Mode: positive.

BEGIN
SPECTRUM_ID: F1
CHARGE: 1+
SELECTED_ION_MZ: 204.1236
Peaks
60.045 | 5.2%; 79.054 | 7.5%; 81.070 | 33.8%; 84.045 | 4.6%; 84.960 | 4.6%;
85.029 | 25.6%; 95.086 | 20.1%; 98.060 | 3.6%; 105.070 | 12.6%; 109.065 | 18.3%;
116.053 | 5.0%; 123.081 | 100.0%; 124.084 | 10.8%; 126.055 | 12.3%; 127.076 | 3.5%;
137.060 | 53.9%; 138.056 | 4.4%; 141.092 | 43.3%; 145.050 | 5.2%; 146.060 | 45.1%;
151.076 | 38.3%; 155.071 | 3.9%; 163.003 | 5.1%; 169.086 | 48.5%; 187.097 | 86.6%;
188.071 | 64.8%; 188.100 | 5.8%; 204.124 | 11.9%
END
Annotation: Likely formula C9H14O4 ([M+NH4]+, ion C9H18NO4+). Retention 120 s.
Peaks:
  204.124: C9H18NO4+ (precursor)
  187.097: C9H15O4+ (loss of NH3)
  169.086: C9H13O3+ (loss of H2O + NH3)
  151.076: C9H11O2+ (loss of 2 H2O + NH3)
  145.050: C6H9O4+ (loss of C3H9N)
  141.092: C8H13O2+ (loss of CH5NO2)
  137.060: C8H9O2+ (loss of CH9NO2)
  123.081: C8H11O+ (loss of CH7NO3)
  109.065: C7H9O+ (loss of C2H9NO3)
  105.070: C8H9+ (loss of CH9NO4)
  95.086: C7H11+
  85.029: C4H5O2+
  81.070: C6H9+
  79.054: C6H7+

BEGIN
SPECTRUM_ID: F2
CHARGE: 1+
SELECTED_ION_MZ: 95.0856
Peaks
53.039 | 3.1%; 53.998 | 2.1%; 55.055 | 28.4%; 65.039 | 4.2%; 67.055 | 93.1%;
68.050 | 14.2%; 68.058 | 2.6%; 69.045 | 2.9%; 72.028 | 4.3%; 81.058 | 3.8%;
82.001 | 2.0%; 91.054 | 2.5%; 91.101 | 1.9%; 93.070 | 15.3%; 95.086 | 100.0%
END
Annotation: Composition C7H11+; not identified further. Retention 131 s.
Chance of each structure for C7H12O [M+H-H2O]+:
  2E,4Z-Heptadien-1-ol, CCC=CC=CCO, p=0.13
  not listed, p=0.87
Peaks:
  95.086: C7H11+ (precursor)
  67.055: C5H7+ (loss of C2H4)
  65.039: C5H5+ (loss of C2H6)
  55.055: C4H7+ (loss of C3H4)

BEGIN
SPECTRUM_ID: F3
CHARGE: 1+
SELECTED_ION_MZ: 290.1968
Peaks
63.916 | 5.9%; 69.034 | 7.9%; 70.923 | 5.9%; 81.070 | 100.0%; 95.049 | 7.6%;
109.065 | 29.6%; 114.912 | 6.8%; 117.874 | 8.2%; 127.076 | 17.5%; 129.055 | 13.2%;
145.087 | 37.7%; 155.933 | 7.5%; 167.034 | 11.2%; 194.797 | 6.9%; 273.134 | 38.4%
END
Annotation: Likely formula C14H24O5 ([M+NH4]+, ion C14H28NO5+). Retention 133 s.
Peaks:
  145.087: C7H13O3+
  129.055: C6H9O3+
  127.076: C7H11O2+
  109.065: C7H9O+
  95.049: C6H7O+
  81.070: C6H9+
  69.034: C4H5O+

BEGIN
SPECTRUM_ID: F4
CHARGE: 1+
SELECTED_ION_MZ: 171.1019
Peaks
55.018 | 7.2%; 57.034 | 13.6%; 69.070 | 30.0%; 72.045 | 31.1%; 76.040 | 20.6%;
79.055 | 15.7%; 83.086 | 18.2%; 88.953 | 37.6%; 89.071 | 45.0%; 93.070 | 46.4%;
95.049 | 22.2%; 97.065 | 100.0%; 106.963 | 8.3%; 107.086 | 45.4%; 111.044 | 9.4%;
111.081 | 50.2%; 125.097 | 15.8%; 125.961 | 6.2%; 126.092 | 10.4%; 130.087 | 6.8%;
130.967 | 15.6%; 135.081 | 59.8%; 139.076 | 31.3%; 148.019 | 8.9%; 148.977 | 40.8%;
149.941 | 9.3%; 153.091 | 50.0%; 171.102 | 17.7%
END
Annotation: Likely formula C9H14O3 ([M+H]+, ion C9H15O3+). Retention 108 s.
Peaks:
  171.102: C9H15O3+ (precursor)
  153.091: C9H13O2+ (loss of H2O)
  139.076: C8H11O2+ (loss of CH4O)
  135.081: C9H11O+ (loss of 2 H2O)
  125.097: C8H13O+ (loss of CH2O2)
  111.081: C7H11O+ (loss of C2H4O2)
  111.044: C6H7O2+ (loss of C3H8O)
  107.086: C8H11+ (loss of CH2O2 + H2O)
  97.065: C6H9O+ (loss of C3H6O2)
  95.049: C6H7O+ (loss of C3H8O2)
  93.070: C7H9+ (loss of C2H6O3)
  83.086: C6H11+ (loss of C3H4O3)
  79.055: C6H7+ (loss of C3H8O3)
  69.070: C5H9+
  57.034: C3H5O+
  55.018: C3H3O+

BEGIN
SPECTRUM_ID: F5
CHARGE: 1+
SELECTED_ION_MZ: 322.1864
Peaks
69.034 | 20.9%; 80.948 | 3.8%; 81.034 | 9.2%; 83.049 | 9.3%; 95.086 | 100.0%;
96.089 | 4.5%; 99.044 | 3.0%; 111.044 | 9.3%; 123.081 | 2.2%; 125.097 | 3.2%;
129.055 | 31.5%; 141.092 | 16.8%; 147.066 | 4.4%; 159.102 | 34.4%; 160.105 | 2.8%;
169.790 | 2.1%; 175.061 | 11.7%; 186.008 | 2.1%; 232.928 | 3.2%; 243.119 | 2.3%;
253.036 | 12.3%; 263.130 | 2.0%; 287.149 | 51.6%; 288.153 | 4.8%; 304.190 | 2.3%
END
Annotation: Likely formula C14H24O7 ([M+NH4]+, ion C14H28NO7+). Retention 135 s.
Peaks:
  287.149: C14H23O6+ (loss of H2O + NH3)
  175.061: C7H11O5+
  159.102: C8H15O3+
  147.066: C6H11O4+
  141.092: C8H13O2+
  129.055: C6H9O3+
  111.044: C6H7O2+
  95.086: C7H11+
  83.049: C5H7O+
  81.034: C5H5O+
  69.034: C4H5O+

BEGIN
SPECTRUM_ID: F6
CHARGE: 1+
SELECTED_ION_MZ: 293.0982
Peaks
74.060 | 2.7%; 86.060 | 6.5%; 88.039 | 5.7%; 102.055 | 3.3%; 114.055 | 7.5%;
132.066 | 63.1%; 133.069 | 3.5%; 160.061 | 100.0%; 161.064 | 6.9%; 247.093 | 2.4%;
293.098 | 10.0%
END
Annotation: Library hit: EDTA; C10H16N2O8; [M+H]+; O=C(O)CN(CCN(CC(=O)O)CC(=O)O)CC(=O)O. Retention 115 s.
Peaks:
  293.098: C10H17N2O8+ (precursor)
  247.093: C9H15N2O6+ (loss of CH2O2)
  160.061: C6H10NO4+ (*CCN(CC(=O)O)CC(=O)O)
  132.066: C5H10NO3+
  114.055: C5H8NO2+
  102.055: C4H8NO2+
  88.039: C3H6NO2+
  86.060: C4H8NO+
  74.060: C3H8NO+

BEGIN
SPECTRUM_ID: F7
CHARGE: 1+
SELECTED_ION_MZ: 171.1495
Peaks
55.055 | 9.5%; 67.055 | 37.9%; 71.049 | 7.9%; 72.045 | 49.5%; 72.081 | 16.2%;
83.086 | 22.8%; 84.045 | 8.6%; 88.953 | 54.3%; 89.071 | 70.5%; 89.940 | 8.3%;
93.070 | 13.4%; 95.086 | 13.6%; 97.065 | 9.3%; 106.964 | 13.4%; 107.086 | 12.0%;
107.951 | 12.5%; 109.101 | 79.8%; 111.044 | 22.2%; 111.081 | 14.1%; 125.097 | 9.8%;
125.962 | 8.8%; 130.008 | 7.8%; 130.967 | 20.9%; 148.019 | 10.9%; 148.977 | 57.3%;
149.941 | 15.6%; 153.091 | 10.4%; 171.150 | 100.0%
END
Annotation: Composition C9H19N2O+; not identified further. Retention 135 s.
Chance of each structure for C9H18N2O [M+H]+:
  3-Cyclohexyl-1,1-dimethylurea, CN(C)C(=O)NC1CCCCC1, p=0.36
  not listed, p=0.64
Peaks:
  171.150: C9H19N2O+ (precursor)
  125.097: C8H13O+ (loss of CH6N2)
  111.081: C7H11O+ (loss of C2H8N2)
  109.101: C8H13+ (loss of CH6N2O)
  107.086: C8H11+ (loss of CH8N2O)
  97.065: C6H9O+ (loss of C3H10N2)
  95.086: C7H11+ (loss of C2H8N2O)
  93.070: C7H9+ (loss of C2H10N2O)
  89.071: C3H9N2O+ (loss of C6H10)
  84.045: C4H6NO+ (loss of C5H13N)
  83.086: C6H11+ (loss of C3H8N2O)
  72.081: C4H10N+ (loss of C5H9NO)
  72.045: C3H6NO+ (loss of C6H13N)
  71.049: C4H7O+
  67.055: C5H7+
  55.055: C4H7+

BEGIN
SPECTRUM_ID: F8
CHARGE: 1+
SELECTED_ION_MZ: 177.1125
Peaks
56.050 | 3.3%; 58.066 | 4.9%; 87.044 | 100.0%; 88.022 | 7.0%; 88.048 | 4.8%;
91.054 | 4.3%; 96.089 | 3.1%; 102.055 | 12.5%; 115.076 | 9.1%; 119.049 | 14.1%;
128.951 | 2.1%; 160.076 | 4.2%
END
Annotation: Likely formula C8H16O4 ([M+H]+, ion C8H17O4+). Retention 127 s.
Chance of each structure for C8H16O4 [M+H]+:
  2-(2-ethoxyethoxy)ethyl acetate, CCOCCOCCOC(C)=O, p=0.14
  not listed, p=0.86
Peaks:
  115.076: C6H11O2+ (loss of C2H6O2)
  91.054: C7H7+ (loss of CH10O4)
  87.044: C4H7O2+ (loss of C4H10O2)

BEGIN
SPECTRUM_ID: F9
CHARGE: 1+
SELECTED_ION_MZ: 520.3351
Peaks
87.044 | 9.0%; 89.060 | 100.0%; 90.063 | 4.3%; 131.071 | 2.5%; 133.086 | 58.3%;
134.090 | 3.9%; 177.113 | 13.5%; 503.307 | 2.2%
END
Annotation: Level 2: undecaethylene glycol | C22H46O12 | [M+NH4]+ | OCCOCCOCCOCCOCCOCCOCCOCCOCCOCCOCCO. Retention 137 s.
Peaks:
  503.307: C22H47O12+ (loss of NH3)
  177.113: C8H17O4+ (*CCOCCOCCOCCO)
  133.086: C6H13O3+ (*CCOCCOCCO)
  131.071: C6H11O3+
  89.060: C4H9O2+ (*CCOCCO)
  87.044: C4H7O2+

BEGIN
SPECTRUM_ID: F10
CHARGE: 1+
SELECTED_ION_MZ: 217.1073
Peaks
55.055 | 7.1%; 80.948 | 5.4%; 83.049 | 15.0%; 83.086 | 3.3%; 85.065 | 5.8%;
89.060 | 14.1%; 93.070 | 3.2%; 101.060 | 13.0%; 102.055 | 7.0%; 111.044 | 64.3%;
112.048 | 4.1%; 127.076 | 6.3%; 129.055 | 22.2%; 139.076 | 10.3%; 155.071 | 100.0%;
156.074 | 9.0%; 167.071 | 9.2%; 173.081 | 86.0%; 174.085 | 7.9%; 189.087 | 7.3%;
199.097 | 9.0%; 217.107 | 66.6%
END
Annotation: Composition C10H17O5+; not identified further. Retention 136 s.
Peaks:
  217.107: C10H17O5+ (precursor)
  199.097: C10H15O4+ (loss of H2O)
  173.081: C8H13O4+ (loss of C2H4O)
  167.071: C9H11O3+ (loss of CH6O2)
  155.071: C8H11O3+ (loss of C2H6O2)
  139.076: C8H11O2+ (loss of C2H6O3)
  129.055: C6H9O3+ (loss of C4H8O2)
  127.076: C7H11O2+ (loss of C3H6O3)
  111.044: C6H7O2+
  101.060: C5H9O2+
  89.060: C4H9O2+
  85.065: C5H9O+
  83.049: C5H7O+
  55.055: C4H7+

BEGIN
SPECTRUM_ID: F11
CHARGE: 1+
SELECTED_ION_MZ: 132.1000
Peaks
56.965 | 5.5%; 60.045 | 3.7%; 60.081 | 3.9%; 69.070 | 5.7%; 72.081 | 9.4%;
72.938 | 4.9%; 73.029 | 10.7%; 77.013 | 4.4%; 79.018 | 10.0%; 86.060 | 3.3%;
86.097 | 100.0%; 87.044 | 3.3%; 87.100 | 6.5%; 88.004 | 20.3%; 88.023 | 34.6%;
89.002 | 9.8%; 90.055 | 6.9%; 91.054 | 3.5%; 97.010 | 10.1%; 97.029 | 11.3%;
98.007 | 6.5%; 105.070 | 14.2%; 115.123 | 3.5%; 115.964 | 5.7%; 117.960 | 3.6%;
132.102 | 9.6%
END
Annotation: Composition C6H14NO2+; not identified further. Retention 135 s.
Peaks:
  132.102: C6H14NO2+ (precursor)
  90.055: C3H8NO2+ (loss of C3H6)
  86.097: C5H12N+ (loss of CH2O2)
  73.029: C3H5O2+ (loss of C3H9N)
  72.081: C4H10N+ (loss of C2H4O2)
  69.070: C5H9+ (loss of CH5NO2)

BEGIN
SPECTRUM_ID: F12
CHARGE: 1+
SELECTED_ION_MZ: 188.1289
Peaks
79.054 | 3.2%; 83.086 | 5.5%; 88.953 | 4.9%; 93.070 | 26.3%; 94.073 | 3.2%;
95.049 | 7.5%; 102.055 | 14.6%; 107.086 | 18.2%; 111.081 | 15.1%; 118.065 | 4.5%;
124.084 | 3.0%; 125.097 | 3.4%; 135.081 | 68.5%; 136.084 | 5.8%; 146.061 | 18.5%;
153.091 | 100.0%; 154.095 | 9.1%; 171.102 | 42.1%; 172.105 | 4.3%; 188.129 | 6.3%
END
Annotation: Likely formula C9H14O3 ([M+NH4]+, ion C9H18NO3+). Retention 108 s.
Chance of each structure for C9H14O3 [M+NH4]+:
  5-(4-oxopentyl)oxolan-2-one, CC(=O)CCCC1CCC(=O)O1, p=0.22
  6-(3-oxobutyl)oxan-2-one, CC(=O)CCC1CCCC(=O)O1, p=0.04
  not listed, p=0.74
Peaks:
  188.129: C9H18NO3+ (precursor)
  171.102: C9H15O3+ (loss of NH3)
  153.091: C9H13O2+ (loss of H2O + NH3)
  135.081: C9H11O+ (loss of 2 H2O + NH3)
  111.081: C7H11O+ (loss of C2H7NO2)
  107.086: C8H11+ (loss of CH7NO3)
  95.049: C6H7O+ (loss of C3H11NO2)
  93.070: C7H9+ (loss of C2H9NO3)
  83.086: C6H11+

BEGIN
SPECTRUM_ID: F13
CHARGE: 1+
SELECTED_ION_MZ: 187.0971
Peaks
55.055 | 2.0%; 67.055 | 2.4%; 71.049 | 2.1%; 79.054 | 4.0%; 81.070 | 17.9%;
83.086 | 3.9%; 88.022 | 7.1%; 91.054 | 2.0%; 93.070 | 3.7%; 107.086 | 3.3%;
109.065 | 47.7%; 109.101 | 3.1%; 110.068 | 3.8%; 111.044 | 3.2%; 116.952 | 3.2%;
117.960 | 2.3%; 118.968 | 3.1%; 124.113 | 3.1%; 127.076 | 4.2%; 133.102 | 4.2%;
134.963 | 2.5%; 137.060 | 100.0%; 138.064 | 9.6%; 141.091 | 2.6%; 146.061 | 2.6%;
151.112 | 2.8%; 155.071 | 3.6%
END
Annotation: Likely formula C9H14O4 ([M+H]+, ion C9H15O4+). Retention 137 s.
Peaks:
  137.060: C8H9O2+ (loss of CH6O2)
  127.076: C7H11O2+ (loss of C2H4O2)
  109.065: C7H9O+ (loss of C2H6O3)
  81.070: C6H9+
  79.054: C6H7+

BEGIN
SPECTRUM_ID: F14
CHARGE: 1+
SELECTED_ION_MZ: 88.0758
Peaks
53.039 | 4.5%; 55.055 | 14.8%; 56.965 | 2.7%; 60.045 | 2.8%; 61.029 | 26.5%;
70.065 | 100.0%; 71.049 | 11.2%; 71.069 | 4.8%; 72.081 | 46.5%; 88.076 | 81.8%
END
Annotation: Likely formula C4H9NO ([M+H]+, ion C4H10NO+). Retention 125 s.
Chance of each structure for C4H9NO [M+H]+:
  Isobutyramide, CC(C)C(N)=O, p=0.39
  3-aminobutan-2-one, CC(=O)C(C)N, p=0.05
  not listed, p=0.56
Peaks:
  88.076: C4H10NO+ (precursor)
  71.049: C4H7O+ (loss of NH3)
  70.065: C4H8N+ (loss of H2O)
  53.039: C4H5+ (loss of H2O + NH3)

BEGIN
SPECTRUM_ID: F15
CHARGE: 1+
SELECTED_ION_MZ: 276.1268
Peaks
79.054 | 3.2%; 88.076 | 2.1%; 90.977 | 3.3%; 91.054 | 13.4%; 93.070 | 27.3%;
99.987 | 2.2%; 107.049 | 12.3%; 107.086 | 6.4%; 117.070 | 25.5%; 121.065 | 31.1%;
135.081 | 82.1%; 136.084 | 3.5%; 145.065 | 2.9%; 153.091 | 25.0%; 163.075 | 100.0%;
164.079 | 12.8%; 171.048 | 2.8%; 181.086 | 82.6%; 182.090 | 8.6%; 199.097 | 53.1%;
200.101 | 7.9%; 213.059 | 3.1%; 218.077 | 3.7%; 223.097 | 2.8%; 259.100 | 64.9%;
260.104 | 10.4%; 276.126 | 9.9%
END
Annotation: Likely formula C12H18O4S ([M+NH4]+, ion C12H22NO4S+). Retention 124 s.
Peaks:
  276.126: C12H22NO4S+ (precursor)
  259.100: C12H19O4S+ (loss of NH3)
  199.097: C10H15O4+ (loss of C2H7NS)
  181.086: C10H13O3+ (loss of C2H9NOS)
  163.075: C10H11O2+
  153.091: C9H13O2+
  135.081: C9H11O+
  121.065: C8H9O+
  117.070: C9H9+
  107.086: C8H11+
  107.049: C7H7O+
  93.070: C7H9+
  91.054: C7H7+

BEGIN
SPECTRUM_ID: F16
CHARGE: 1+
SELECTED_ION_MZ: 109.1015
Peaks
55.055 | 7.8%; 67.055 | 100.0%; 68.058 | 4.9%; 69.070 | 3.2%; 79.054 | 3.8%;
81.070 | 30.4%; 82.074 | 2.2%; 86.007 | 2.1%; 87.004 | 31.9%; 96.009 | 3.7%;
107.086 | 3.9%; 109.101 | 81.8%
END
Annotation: Composition C8H13+; not identified further. Retention 132 s.
Peaks:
  109.101: C8H13+ (precursor)
  81.070: C6H9+ (loss of C2H4)
  67.055: C5H7+ (loss of C3H6)
  55.055: C4H7+ (loss of C4H6)

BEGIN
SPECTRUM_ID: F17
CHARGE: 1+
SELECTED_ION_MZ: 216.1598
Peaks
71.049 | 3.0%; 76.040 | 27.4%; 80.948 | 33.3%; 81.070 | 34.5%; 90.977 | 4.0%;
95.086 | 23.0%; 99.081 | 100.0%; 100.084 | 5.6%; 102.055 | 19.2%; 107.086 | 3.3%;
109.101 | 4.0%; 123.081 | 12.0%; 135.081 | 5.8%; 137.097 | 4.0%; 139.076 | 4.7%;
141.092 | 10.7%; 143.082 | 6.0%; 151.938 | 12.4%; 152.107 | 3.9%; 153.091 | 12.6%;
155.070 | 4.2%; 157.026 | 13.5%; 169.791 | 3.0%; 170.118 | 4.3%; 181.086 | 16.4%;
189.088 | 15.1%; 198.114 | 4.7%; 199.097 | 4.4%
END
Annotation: Composition C11H22NO3+; not identified further. Retention 121 s.
Peaks:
  170.118: C9H16NO2+ (loss of C2H6O)
  153.091: C9H13O2+ (loss of C2H9NO)
  141.092: C8H13O2+ (loss of C3H9NO)
  139.076: C8H11O2+ (loss of C3H11NO)
  137.097: C9H13O+ (loss of C2H9NO2)
  135.081: C9H11O+ (loss of C2H11NO2)
  123.081: C8H11O+ (loss of C3H11NO2)
  109.101: C8H13+
  102.055: C4H8NO2+
  99.081: C6H11O+
  95.086: C7H11+
  81.070: C6H9+
  76.040: C2H6NO2+

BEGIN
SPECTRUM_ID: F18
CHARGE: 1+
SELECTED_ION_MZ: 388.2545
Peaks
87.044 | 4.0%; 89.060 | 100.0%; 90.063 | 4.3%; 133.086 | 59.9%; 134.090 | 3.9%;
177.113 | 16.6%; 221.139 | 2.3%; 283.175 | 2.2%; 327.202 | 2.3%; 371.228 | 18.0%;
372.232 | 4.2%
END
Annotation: Octaethylene glycol, OCCOCCOCCOCCOCCOCCOCCOCCO; C16H34O9, [M+NH4]+. No standard was run. Retention 118 s.
Chance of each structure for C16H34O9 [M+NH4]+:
  Octaethylene glycol, OCCOCCOCCOCCOCCOCCOCCOCCO, p=0.90
  not listed, p=0.10
Peaks:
  371.228: C16H35O9+ (loss of NH3)
  177.113: C8H17O4+ (*CCOCCOCCOCCO)
  133.086: C6H13O3+ (*CCOCCOCCO)
  89.060: C4H9O2+ (*CCOCCO)

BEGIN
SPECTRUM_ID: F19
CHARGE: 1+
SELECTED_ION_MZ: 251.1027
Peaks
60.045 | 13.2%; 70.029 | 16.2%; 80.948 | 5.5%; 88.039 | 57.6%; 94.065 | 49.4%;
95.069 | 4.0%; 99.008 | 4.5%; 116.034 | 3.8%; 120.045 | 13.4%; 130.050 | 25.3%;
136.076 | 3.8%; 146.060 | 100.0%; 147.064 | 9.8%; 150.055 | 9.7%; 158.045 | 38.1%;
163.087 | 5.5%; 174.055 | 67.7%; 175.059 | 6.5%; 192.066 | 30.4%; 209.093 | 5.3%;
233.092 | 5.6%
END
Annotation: C12H14N2O4, [M+H]+, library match (level 2). SMILES CC(=O)NC(CC(=O)c1ccccc1N)C(=O)O. Retention 125 s.
Peaks:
  233.092: C12H13N2O3+ (loss of H2O)
  209.093: C10H13N2O3+ (loss of C2H2O)
  192.066: C10H10NO3+ (*C(CC(=O)c1ccccc1N)C(=O)O)
  174.055: C10H8NO2+ (loss of C2H7NO2)
  163.087: C9H11N2O+ (loss of C3H4O3)
  158.045: C6H8NO4+ (*C(=O)CC(NC(C)=O)C(=O)O)
  150.055: C8H8NO2+
  146.060: C9H8NO+
  136.076: C8H10NO+ (*CC(=O)c1ccccc1N)
  130.050: C5H8NO3+ (*CC(NC(C)=O)C(=O)O)
  120.045: C7H6NO+ (*C(=O)c1ccccc1N)
  116.034: C4H6NO3+ (*C(NC(C)=O)C(=O)O)
  99.008: C4H3O3+
  94.065: C6H8N+ (*c1ccccc1N)
  88.039: C3H6NO2+
  70.029: C3H4NO+
  60.045: C2H6NO+

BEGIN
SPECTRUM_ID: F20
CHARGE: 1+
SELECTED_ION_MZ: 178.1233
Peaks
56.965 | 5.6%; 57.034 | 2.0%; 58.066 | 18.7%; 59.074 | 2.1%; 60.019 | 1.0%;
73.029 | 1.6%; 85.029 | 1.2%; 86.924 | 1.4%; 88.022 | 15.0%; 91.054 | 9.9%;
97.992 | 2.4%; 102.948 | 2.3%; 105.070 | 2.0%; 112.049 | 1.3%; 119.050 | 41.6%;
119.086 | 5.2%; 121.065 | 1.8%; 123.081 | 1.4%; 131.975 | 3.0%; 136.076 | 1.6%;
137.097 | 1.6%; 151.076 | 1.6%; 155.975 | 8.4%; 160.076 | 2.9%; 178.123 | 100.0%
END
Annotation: Composition C11H16NO+; not identified further. Retention 119 s.
Chance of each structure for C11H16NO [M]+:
  (3-formylphenyl)methyl-trimethylazanium, C[N+](C)(C)Cc1cccc(C=O)c1, p=0.25
  (2-formylphenyl)methyl-trimethylazanium, C[N+](C)(C)Cc1ccccc1C=O, p=0.25
  trimethyl(phenacyl)azanium, C[N+](C)(C)CC(=O)c1ccccc1, p=0.16
  (4-formylphenyl)methyl-trimethylazanium, C[N+](C)(C)Cc1ccc(C=O)cc1, p=0.04
  not listed, p=0.30
Peaks:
  178.123: C11H16NO+ (precursor)
  121.065: C8H9O+ (loss of C3H7N)
  119.086: C9H11+ (loss of C2H5NO)
  119.050: C8H7O+ (loss of C3H9N)
  105.070: C8H9+ (loss of C3H7NO)
  91.054: C7H7+ (loss of C4H9NO)
  58.066: C3H8N+
  57.034: C3H5O+

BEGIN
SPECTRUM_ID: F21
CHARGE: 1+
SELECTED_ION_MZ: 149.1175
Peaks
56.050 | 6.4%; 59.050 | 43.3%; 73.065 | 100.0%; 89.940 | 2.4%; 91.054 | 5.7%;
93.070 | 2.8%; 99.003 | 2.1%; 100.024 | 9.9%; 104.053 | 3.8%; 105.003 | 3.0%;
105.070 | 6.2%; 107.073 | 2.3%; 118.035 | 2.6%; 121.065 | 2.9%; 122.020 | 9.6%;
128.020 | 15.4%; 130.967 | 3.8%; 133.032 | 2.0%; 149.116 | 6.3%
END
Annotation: Likely formula C7H16O3 ([M+H]+, ion C7H17O3+). Retention 111 s.
Peaks:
  149.116: C7H17O3+ (precursor)
  73.065: C4H9O+ (loss of C3H8O2)
  59.050: C3H7O+ (loss of C4H10O2)

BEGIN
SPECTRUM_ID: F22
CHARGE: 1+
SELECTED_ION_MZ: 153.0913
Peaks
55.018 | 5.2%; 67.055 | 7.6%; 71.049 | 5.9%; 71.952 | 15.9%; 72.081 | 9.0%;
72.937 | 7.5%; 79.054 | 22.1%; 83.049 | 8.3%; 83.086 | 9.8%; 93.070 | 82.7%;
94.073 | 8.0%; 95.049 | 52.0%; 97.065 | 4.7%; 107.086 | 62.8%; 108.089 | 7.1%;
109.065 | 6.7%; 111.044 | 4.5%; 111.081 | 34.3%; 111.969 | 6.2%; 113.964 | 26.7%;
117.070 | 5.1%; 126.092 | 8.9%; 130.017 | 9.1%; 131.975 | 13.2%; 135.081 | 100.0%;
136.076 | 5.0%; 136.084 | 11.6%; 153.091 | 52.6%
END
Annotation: Composition C9H13O2+; not identified further. May be an in-source fragment. Retention 109 s.
Peaks:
  153.091: C9H13O2+ (precursor)
  135.081: C9H11O+ (loss of H2O)
  117.070: C9H9+ (loss of 2 H2O)
  111.081: C7H11O+ (loss of C2H2O)
  111.044: C6H7O2+ (loss of C3H6)
  109.065: C7H9O+ (loss of C2H4O)
  107.086: C8H11+ (loss of CH2O2)
  97.065: C6H9O+ (loss of C3H4O)
  95.049: C6H7O+ (loss of C3H6O)
  93.070: C7H9+ (loss of C2H4O2)
  83.086: C6H11+ (loss of C3H2O2)
  83.049: C5H7O+ (loss of C4H6O)
  79.054: C6H7+ (loss of C3H6O2)
  71.049: C4H7O+ (loss of C5H6O)
  67.055: C5H7+ (loss of C4H6O2)
  55.018: C3H3O+ (loss of C6H10O)

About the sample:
Source: Mus musculus
Instrument: Q Exactive
Study design: Plasma from mice raised for 10 weeks under normal oxygen, intermittent hypoxia or intermittent hypercapnia, as a model of obstructive sleep apnea.
Material: blood plasma
Time: 10 weeks
Dataset: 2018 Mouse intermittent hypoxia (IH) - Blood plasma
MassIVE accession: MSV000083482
